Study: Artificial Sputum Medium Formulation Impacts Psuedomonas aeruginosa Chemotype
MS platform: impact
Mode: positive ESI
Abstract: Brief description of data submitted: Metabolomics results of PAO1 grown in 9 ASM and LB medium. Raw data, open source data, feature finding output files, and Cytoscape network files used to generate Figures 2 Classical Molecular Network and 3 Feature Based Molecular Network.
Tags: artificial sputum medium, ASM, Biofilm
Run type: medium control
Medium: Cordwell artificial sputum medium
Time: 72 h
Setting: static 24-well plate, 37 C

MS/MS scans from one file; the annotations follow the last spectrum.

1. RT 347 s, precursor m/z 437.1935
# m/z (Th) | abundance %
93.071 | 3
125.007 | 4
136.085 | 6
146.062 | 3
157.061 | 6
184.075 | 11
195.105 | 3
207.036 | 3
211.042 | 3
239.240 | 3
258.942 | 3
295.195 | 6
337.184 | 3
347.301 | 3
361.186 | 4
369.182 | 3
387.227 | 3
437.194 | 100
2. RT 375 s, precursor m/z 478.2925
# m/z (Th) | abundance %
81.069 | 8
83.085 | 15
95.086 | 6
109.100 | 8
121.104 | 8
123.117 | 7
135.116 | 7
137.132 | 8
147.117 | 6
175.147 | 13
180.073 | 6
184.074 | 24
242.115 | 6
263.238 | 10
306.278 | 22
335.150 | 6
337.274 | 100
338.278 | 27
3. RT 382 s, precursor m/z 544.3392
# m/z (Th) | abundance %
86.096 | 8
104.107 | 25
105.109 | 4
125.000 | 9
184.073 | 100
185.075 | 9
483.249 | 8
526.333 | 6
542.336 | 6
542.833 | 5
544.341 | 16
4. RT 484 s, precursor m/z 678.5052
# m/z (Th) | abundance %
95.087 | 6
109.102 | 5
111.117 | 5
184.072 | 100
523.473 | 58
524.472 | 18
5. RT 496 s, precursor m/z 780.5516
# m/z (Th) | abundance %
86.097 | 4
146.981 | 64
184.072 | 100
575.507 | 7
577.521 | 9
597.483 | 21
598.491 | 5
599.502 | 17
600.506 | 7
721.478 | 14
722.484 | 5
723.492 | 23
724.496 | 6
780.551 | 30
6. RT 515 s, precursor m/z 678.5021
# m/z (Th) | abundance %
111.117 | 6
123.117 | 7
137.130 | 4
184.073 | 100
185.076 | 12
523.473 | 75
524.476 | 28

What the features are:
1 (437.1935): Not annotated.
2 (478.2925): Ion formula C23H45NO7P+; adduct and structure open. Class: Glycerophospholipids.
3 (544.3392): Level 3: LPC 20:4 | C28H50NO7P | [M+H]+.
4 (678.5052): Level 3: PC 28:0 | C36H72NO8P | [M+H]+.
5 (780.5516): Ion formula C42H80NNaO8P+; adduct and structure open. Class: Glycerophospholipids.
6 (678.5021): Fragments are those of a phosphatidylcholine. Mass fits PC 28:0, C36H72NO8P, as [M+H]+.
